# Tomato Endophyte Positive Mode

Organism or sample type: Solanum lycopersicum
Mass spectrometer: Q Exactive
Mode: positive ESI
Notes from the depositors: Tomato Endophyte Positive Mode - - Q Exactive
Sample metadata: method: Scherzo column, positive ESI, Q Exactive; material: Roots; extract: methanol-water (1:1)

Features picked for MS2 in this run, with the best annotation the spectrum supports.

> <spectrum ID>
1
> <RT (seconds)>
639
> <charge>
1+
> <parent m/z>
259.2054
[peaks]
71.0859  0.09 C5H11+; 79.0543  0.21 C6H7+; 81.0700  0.13 C6H9+; 91.0543  0.21 C7H7+; 93.0701  0.14 C7H9+;
95.0856  0.13 C7H11+; 97.0648  1.00 C6H9O+; 99.0803  0.11 C6H11O+; 105.0700  0.47 C8H9+; 107.0856  0.09 C8H11+;
117.0699  0.17 C9H9+; 119.0855  0.18 C9H11+; 121.1013  0.07 C9H13+; 129.0699  0.22 C10H9+; 131.0856  0.20 C10H11+;
133.1013  0.12 C10H13+; 135.0441  0.07; 143.0856  0.22 C11H11+; 145.1013  0.32 C11H13+; 147.1169  0.22 C11H15+;
157.1012  0.15 C12H13+; 159.1170  0.14 C12H15+; 161.0233  0.16; 161.0598  0.11; 161.1326  0.33 C12H17+;
163.0392  0.46; 171.1172  0.16 C13H15+; 173.0235  0.35; 173.1328  0.19 C13H17+; 175.1477  0.13 C13H19+;
185.1325  0.14 C14H17+; 189.0918  0.10; 199.1479  0.14 C15H19+; 215.0703  0.56; 241.1951  0.41 C18H25+;
259.2055  0.68 C18H27O+ precursor
Result: Composition C18H27O+; not identified further.

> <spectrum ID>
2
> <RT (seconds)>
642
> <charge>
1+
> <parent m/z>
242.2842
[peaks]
71.0859  0.25 C5H11+; 81.0701  0.02; 85.0649  0.02; 85.1013  0.17 C6H13+; 93.0699  0.01;
94.0731  0.01; 242.2844  1.00 C16H36N+ precursor
Result: Composition C16H36N+; not identified further.

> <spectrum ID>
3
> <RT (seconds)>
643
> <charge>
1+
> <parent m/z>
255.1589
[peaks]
83.0857  0.03; 95.0855  0.08 C7H11+; 107.0855  0.05 C8H11+; 109.1012  0.25 C8H13+; 111.0804  0.06 C7H11O+;
119.0855  0.02; 121.1011  0.02; 123.0805  0.02; 123.1167  0.03; 125.0961  0.07 C8H13O+;
135.0804  0.06 C9H11O+; 135.1168  0.02; 137.0961  0.09 C9H13O+; 139.0753  0.14 C8H11O2+; 149.1325  0.16 C11H17+;
151.1120  0.02; 151.1481  0.13 C11H19+; 153.0910  0.03; 167.1431  0.10 C11H19O+; 175.1482  0.03;
191.1432  0.04 C13H19O+; 193.1586  0.04 C13H21O+; 195.1380  1.00 C12H19O2+; 255.1583  0.10 C14H23O4+ precursor
Result: Composition C14H23O4+; not identified further.

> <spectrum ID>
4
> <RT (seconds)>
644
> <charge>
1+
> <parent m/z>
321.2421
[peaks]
79.0544  0.25 C6H7+; 81.0700  0.31 C6H9+; 83.0856  0.09 C6H11+; 91.0542  0.20 C7H7+; 93.0699  0.36 C7H9+;
95.0492  0.12 C6H7O+; 95.0855  0.24 C7H11+; 97.0648  0.12 C6H9O+; 105.0699  0.28 C8H9+; 107.0856  0.25 C8H11+;
109.0649  0.13 C7H9O+; 109.1012  0.19 C8H13+; 117.0699  0.13 C9H9+; 119.0855  0.32 C9H11+; 121.1012  0.22 C9H13+;
123.0804  0.10 C8H11O+; 131.0856  0.15 C10H11+; 133.1012  0.25 C10H13+; 135.0805  0.09 C9H11O+; 135.1168  0.12 C10H15+;
137.0962  0.16 C9H13O+; 145.1012  0.18 C11H13+; 147.1169  0.20 C11H15+; 149.0961  0.10 C10H13O+; 151.1119  0.32 C10H15O+;
159.1170  0.14 C12H15+; 163.1119  0.19 C11H15O+; 165.1275  0.13 C11H17O+; 173.1326  0.10 C13H17+; 177.1276  0.10 C12H17O+;
229.1951  0.16 C17H25+; 239.1794  0.27 C18H23+; 247.2056  0.12 C17H27O+; 257.1899  0.29 C18H25O+; 275.2002  1.00 C18H27O2+;
321.2418  0.82 C20H33O3+ precursor
Result: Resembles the [M+H-2H2O]+ spectrum of FA 18:2;O3 (m/z 293.2111); the precursor differs by +C2H4. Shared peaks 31, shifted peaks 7. That gives C20H33O3+. Most simply C2H4 more (chain two carbons longer, or two methyls), position undetermined. The link is tentative.

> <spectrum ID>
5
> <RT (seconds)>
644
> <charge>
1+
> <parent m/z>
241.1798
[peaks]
71.0495  0.06 C4H7O+; 79.0544  0.24 C6H7+; 81.0700  0.84 C6H9+; 83.0493  0.06 C5H7O+; 83.0857  0.13 C6H11+;
85.0649  1.00 C5H9O+; 91.0542  0.15 C7H7+; 93.0699  0.56 C7H9+; 95.0492  0.05 C6H7O+; 95.0855  0.32 C7H11+;
97.0648  0.12 C6H9O+; 99.0804  0.04; 105.0699  0.08 C8H9+; 107.0855  0.27 C8H11+; 109.0650  0.03;
109.1012  0.05 C8H13+; 111.0804  0.08 C7H11O+; 113.0598  0.02; 117.0698  0.12 C9H9+; 119.0855  0.04;
121.0647  0.02; 121.1012  0.16 C9H13+; 123.0805  0.02; 129.0698  0.02; 131.0855  0.14 C10H11+;
133.1012  0.16; 135.0809  0.03; 135.1168  0.26 C10H15+; 149.1325  0.45 C11H17+; 159.1169  0.28 C12H15+;
177.1275  0.12 C12H17O+; 195.1379  0.14 C12H19O2+; 199.1488  0.02; 200.1072  0.04; 223.1693  0.04 C14H23O2+;
241.1786  0.04 C14H25O3+ precursor
Result: Composition C14H25O3+; not identified further.

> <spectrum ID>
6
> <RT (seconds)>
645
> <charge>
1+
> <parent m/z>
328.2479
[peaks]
79.0545  0.22 C6H7+; 81.0701  0.14 C6H9+; 83.0492  0.04 C5H7O+; 83.0857  0.28 C6H11+; 91.0543  0.07 C7H7+;
93.0699  0.10 C7H9+; 95.0855  0.07 C7H11+; 97.1012  0.80 C7H13+; 105.0700  0.16 C8H9+; 107.0856  0.93 C8H11+;
109.0648  0.04; 109.1012  0.04; 111.0804  0.03; 117.0701  0.03; 119.0855  0.07 C9H11+;
121.1012  0.04; 125.0961  0.84 C8H13O+; 131.0856  0.02; 133.1012  0.11 C10H13+; 135.0804  0.09 C9H11O+;
135.1168  0.05 C10H15+; 143.1069  0.05 C8H15O2+; 145.1013  0.09 C11H13+; 147.1170  0.09 C11H15+; 149.0967  0.04;
153.0909  0.07 C9H13O2+; 159.1174  0.04 C12H15+; 171.1018  0.17 C9H15O3+; 173.1331  0.02; 181.1226  0.03;
189.1122  1.00 C9H17O4+; 239.1800  0.03; 257.1901  0.11 C18H25O+; 275.2003  0.79 C18H27O2+; 282.0941  0.03;
293.2099  0.06 C18H29O3+
Result: Composition C18H34NO4+; not identified further.

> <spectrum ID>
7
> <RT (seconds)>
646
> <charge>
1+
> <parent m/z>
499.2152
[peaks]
71.0857  0.01 C5H11+; 79.0543  0.03 C6H7+; 81.0700  0.05 C6H9+; 91.0542  0.03 C7H7+; 93.0697  0.04 C7H9+;
95.0492  0.02 C6H7O+; 95.0856  0.04 C7H11+; 107.0854  0.03 C8H11+; 109.1011  0.04 C8H13+; 118.0652  0.04;
119.0855  0.03 C9H11+; 121.1009  0.03 C9H13+; 123.0416  0.05 C5H8NaO2+; 130.0650  0.03; 132.0809  0.07;
137.0954  0.01 C9H13O+; 144.0807  0.04; 146.0601  0.11; 151.1120  0.09 C10H15O+; 163.0388  0.04 C9H7O3+;
177.1273  0.04 C12H17O+; 188.0707  0.12; 195.0629  0.11 C8H12NaO4+; 213.0733  0.11 C8H14NaO5+; 223.0943  0.15 C10H16NaO4+;
275.2005  0.07 C18H27O2+; 281.0989  0.05 C12H18NaO6+; 293.2105  0.04 C18H29O3+; 299.1096  0.18 C12H20NaO7+; 309.1304  0.24 C14H22NaO6+;
312.2524  0.04; 385.1490  0.08 C18H25O9+; 395.1680  0.14 C18H28NaO8+; 447.3474  0.03; 453.3138  0.02;
499.2142  1.00 C22H36NaO11+ precursor
Result: Ion C22H36NaO11+, likely [M+Na]+ of C22H36O11; structure open. Another ion of the same compound would help confirm this.

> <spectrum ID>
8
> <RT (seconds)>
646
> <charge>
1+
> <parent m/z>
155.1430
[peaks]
71.0495  1.00 C4H7O+; 72.9374  0.32; 79.0544  0.02; 81.0700  0.25 C6H9+; 90.9477  0.12;
95.0855  0.02; 108.9583  0.03; 109.1012  0.04; 113.9637  0.30; 131.9743  0.19
Result: Ion C10H19O+, likely [M+H]+ of C10H18O; structure open.
Structure candidates for C10H18O [M+H]+, most likely first: dec-3-en-2-one, CCCCCCC=CC(C)=O, p=0.36; dec-2-enal, CCCCCCCC=CC=O, p=0.08; Linalool, C=CC(C)(O)CCC=C(C)C, p=0.08; other, p=0.48

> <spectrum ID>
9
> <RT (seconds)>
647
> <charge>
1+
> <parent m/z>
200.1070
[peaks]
79.0546  0.01; 80.0498  0.01; 86.0965  0.01; 106.0652  0.11 C7H8N+; 107.0729  0.04 C7H9N+•;
108.0444  0.13 C6H6NO+; 109.0523  0.38 C6H7NO+•; 183.0805  0.01; 185.0835  0.02; 200.1071  1.00 C13H14NO+ precursor
Result: Ion C13H14NO+, likely [M+H]+ of C13H13NO; structure open.

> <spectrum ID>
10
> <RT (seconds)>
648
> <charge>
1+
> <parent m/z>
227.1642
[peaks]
71.0494  0.40 C4H7O+; 79.0544  0.33 C6H7+; 81.0701  1.00 C6H9+; 83.0493  0.08 C5H7O+; 83.0857  0.21 C6H11+;
85.0649  0.07 C5H9O+; 91.0543  0.23 C7H7+; 93.0699  0.67 C7H9+; 95.0491  0.07 C6H7O+; 95.0855  0.35 C7H11+;
97.0648  0.17 C6H9O+; 97.1011  0.06 C7H13+; 99.0805  0.05 C6H11O+; 105.0699  0.09 C8H9+; 107.0855  0.37 C8H11+;
109.0648  0.06 C7H9O+; 109.1013  0.05 C8H13+; 111.0804  0.11 C7H11O+; 117.0699  0.15 C9H9+; 119.0851  0.04 C9H11+;
121.0648  0.03; 121.1012  0.20 C9H13+; 123.0804  0.10 C8H11O+; 123.1167  0.04 C9H15+; 125.0961  0.06 C8H13O+;
131.0856  0.18 C10H11+; 133.1012  0.24 C10H13+; 135.0807  0.05; 135.1168  0.28 C10H15+; 149.0964  0.04;
149.1326  0.50 C11H17+; 159.1170  0.32 C12H15+; 175.0884  0.04; 177.1275  0.14 C12H17O+; 184.0929  0.03;
195.1380  0.17 C12H19O2+
Result: Composition C13H23O3+; not identified further.

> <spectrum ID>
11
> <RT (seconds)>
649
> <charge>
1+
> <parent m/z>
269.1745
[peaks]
71.0494  0.05 C4H7O+; 79.0544  0.39 C6H7+; 81.0701  1.00 C6H9+; 83.0493  0.10 C5H7O+; 83.0857  0.23 C6H11+;
85.0651  0.08 C5H9O+; 91.0543  0.29 C7H7+; 93.0700  0.79 C7H9+; 95.0491  0.12 C6H7O+; 95.0856  0.29 C7H11+;
97.0648  0.20 C6H9O+; 97.1009  0.04 C7H13+; 99.0805  0.06 C6H11O+; 105.0699  0.13 C8H9+; 107.0856  0.41 C8H11+;
109.0650  0.06 C7H9O+; 109.1013  0.08 C8H13+; 111.0805  0.12 C7H11O+; 117.0699  0.17 C9H9+; 119.0858  0.05 C9H11+;
121.0647  0.03; 121.1012  0.26 C9H13+; 123.0805  0.05 C8H11O+; 123.1169  0.06 C9H15+; 131.0856  0.18 C10H11+;
133.1013  0.23 C10H13+; 135.0805  0.04; 135.1169  0.18 C10H15+; 147.1169  0.03; 149.0960  0.04;
149.1327  0.51 C11H17+; 151.1115  0.03; 159.1170  0.39 C12H15+; 177.1275  0.17 C12H17O+; 195.1382  0.21 C12H19O2+;
269.1746  0.78 C15H25O4+ precursor
Result: Composition C15H25O4+; not identified further.

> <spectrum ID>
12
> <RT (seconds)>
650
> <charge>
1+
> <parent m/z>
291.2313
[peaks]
79.0544  0.64 C6H7+; 81.0337  0.25 C5H5O+; 81.0700  0.66 C6H9+; 91.0542  0.44 C7H7+; 93.0699  1.00 C7H9+;
95.0492  0.21 C6H7O+; 95.0856  0.51 C7H11+; 105.0700  0.41 C8H9+; 107.0492  0.90 C7H7O+; 107.0856  0.58 C8H11+;
109.0649  0.18 C7H9O+; 109.1012  0.24 C8H13+; 117.0698  0.20 C9H9+; 119.0856  0.47 C9H11+; 121.1012  0.50 C9H13+;
123.0804  0.15 C8H11O+; 131.0856  0.29 C10H11+; 133.1012  0.32 C10H13+; 135.0805  0.28 C9H11O+; 135.1169  0.30 C10H15+;
137.0961  0.17 C9H13O+; 145.1012  0.26 C11H13+; 147.0804  0.19 C10H11O+; 147.1170  0.28 C11H15+; 149.0962  0.80 C10H13O+;
149.1327  0.20 C11H17+; 157.1015  0.18 C12H13+; 161.0964  0.19 C11H13O+; 161.1325  0.16 C12H17+; 171.1166  0.23;
175.1120  0.19 C12H15O+; 217.1950  0.20 C16H25+; 245.1898  0.18 C17H25O+; 259.2050  0.20 C18H27O+; 273.1848  0.58;
291.2311  0.68 C19H31O2+ precursor
Result: Composition C19H31O2+; not identified further.

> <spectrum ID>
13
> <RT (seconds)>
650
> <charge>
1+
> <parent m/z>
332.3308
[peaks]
91.0543  0.66 C7H7+; 240.2686  0.24 C16H34N+; 332.3310  1.00 C23H42N+ precursor
Result: Benzyl-dimethyl-tetradecylammonium, CCCCCCCCCCCCCC[N+](C)(C)Cc1ccccc1 or a close isomer (C23H42N, [M]+). Class: Benzene and substituted derivatives.
Structure candidates for C23H42N [M]+, most likely first: Benzyl-dimethyl-tetradecylammonium, CCCCCCCCCCCCCC[N+](C)(C)Cc1ccccc1, p=0.99; other, p=0.01

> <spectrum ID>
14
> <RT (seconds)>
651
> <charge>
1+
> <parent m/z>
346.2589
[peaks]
79.0546  0.52 C6H7+; 81.0701  0.74 C6H9+; 83.0494  0.22 C5H7O+; 83.0857  0.33 C6H11+; 85.1013  0.14 C6H13+;
91.0542  0.40 C7H7+; 93.0700  0.74 C7H9+; 95.0493  0.32 C6H7O+; 95.0856  1.00 C7H11+; 97.0650  0.21 C6H9O+;
97.1014  0.24 C7H13+; 105.0701  0.24 C8H9+; 107.0856  0.54 C8H11+; 109.1012  0.60 C8H13+; 111.0806  0.15 C7H11O+;
113.0962  0.28 C7H13O+; 117.0699  0.13 C9H9+; 119.0856  0.34 C9H11+; 121.1011  0.69 C9H13+; 123.0806  0.15 C8H11O+;
125.0964  0.33 C8H13O+; 131.0858  0.29 C10H11+; 133.1013  0.39 C10H13+; 135.1167  0.23 C10H15+; 137.0963  0.16 C9H13O+;
139.1120  0.46 C9H15O+; 149.0963  0.24 C10H13O+; 151.1118  0.16 C10H15O+; 155.1067  0.13 C9H15O2+; 163.1117  0.16 C11H15O+;
167.1066  0.22 C10H15O2+; 173.1173  0.25 C9H17O3+; 181.1222  0.14 C11H17O2+; 209.1175  0.12; 275.2003  0.30 C18H27O2+;
293.2113  0.26 C18H29O3+
Result: Composition C18H36NO5+; not identified further.

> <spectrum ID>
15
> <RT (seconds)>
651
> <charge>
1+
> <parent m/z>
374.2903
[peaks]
71.0495  0.04 C4H7O+; 79.0544  0.21 C6H7+; 81.0700  0.16 C6H9+; 83.0857  0.15 C6H11+; 85.0649  0.05 C5H9O+;
91.0543  0.14 C7H7+; 93.0699  0.15 C7H9+; 95.0492  0.04 C6H7O+; 95.0855  0.20 C7H11+; 97.0649  0.05 C6H9O+;
97.1012  0.22 C7H13+; 105.0699  0.14 C8H9+; 107.0856  0.38 C8H11+; 109.0649  0.04 C7H9O+; 109.1012  0.92 C8H13+;
111.0804  0.07 C7H11O+; 117.0697  0.05 C9H9+; 119.0856  0.18 C9H11+; 121.1014  0.09 C9H13+; 125.0962  0.25 C8H13O+;
131.0854  0.07 C10H11+; 133.1011  0.14 C10H13+; 135.0804  0.10 C9H11O+; 137.0962  0.08 C9H13O+; 145.1013  0.11 C11H13+;
147.1168  0.06 C11H15+; 149.0961  0.06 C10H13O+; 153.0911  0.05 C9H13O2+; 155.1068  0.32 C9H15O2+; 159.1169  0.05 C12H15+;
173.1175  1.00 C9H17O3+; 201.1485  0.66 C11H21O3+; 217.1433  0.17 C11H21O4+; 257.1896  0.06 C18H25O+; 275.2000  0.30 C18H27O2+;
321.2417  0.04 C20H33O3+
Result: Ion C20H40NO5+, likely [M+NH4]+ of C20H36O5; structure open.

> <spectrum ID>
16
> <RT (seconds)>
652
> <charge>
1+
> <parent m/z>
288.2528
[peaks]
83.0857  0.54 C6H11+; 93.0699  0.04; 95.0856  0.02; 97.0649  0.03; 100.1121  0.24 C6H14N+;
101.0964  0.02; 107.0854  0.03; 118.1227  1.00 C6H16NO+; 135.1167  0.04; 144.1020  0.13 C7H14NO2+;
157.0763  0.06; 159.0807  0.02; 203.0816  0.06; 252.2319  0.02; 270.2425  0.48 C16H32NO2+;
271.0713  0.02; 288.2530  0.32 C16H34NO3+ precursor
Result: Ion C16H34NO3+, likely [M+H]+ of C16H33NO3; structure open.

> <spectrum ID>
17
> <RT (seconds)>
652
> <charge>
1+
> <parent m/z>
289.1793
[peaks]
79.0544  0.07 C6H7+; 81.0700  0.05 C6H9+; 83.0857  0.07 C6H11+; 91.0543  0.08 C7H7+; 93.0699  0.05 C7H9+;
95.0855  0.04 C7H11+; 97.1012  0.04 C7H13+; 105.0699  0.06 C8H9+; 107.0491  0.06 C7H7O+; 107.0855  0.05 C8H11+;
109.0649  0.05 C7H9O+; 117.0700  0.05 C9H9+; 118.1227  0.08; 119.0856  0.11 C9H11+; 121.0648  0.04 C8H9O+;
129.0699  0.03 C10H9+; 130.0651  0.04; 131.0854  0.04 C10H11+; 135.0805  0.08 C9H11O+; 145.0648  0.04 C10H9O+;
145.1012  0.03 C11H13+; 147.0806  0.06 C10H11O+; 157.0762  0.12; 158.0603  0.04; 159.0806  0.31 C11H11O+;
161.0962  0.05 C11H13O+; 173.0963  0.04 C12H13O+; 177.0910  0.03 C11H13O2+; 203.0815  0.10; 215.1433  0.05 C15H19O+;
233.1536  0.11 C15H21O2+; 243.1744  0.04 C17H23O+; 253.1586  0.05 C18H21O+; 271.0712  0.04; 271.1692  0.22 C18H23O2+;
289.1795  1.00 C18H25O3+ precursor
Result: Composition C18H25O3+; not identified further.

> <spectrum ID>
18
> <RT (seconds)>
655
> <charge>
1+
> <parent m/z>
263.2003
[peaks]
79.0544  0.48 C6H7+; 81.0700  0.15 C6H9+; 85.0649  0.03; 91.0542  0.41 C7H7+; 93.0699  1.00 C7H9+;
95.0492  0.14 C6H7O+; 95.0855  0.13 C7H11+; 99.0804  0.03; 105.0699  0.11 C8H9+; 107.0856  0.35 C8H11+;
109.0648  0.03; 109.1014  0.06 C8H13+; 117.0699  0.07 C9H9+; 119.0856  0.24 C9H11+; 121.1012  0.67 C9H13+;
123.0807  0.02; 129.0699  0.04; 131.0856  0.09 C10H11+; 133.1012  0.34 C10H13+; 135.0804  0.09 C9H11O+;
135.1168  0.14 C10H15+; 137.0962  0.03; 143.0856  0.05 C11H11+; 145.1012  0.05 C11H13+; 147.1168  0.06 C11H15+;
149.0961  0.03; 151.1121  0.04 C10H15O+; 157.1013  0.07; 171.1171  0.05; 173.1324  0.06 C13H17+;
175.1482  0.15 C13H19+; 189.1279  0.02; 189.1638  0.09 C14H21+; 199.1482  0.23 C15H19+; 217.1590  0.19 C15H21O+;
263.2005  0.30 C17H27O2+ precursor
Result: Composition C17H27O2+; not identified further.
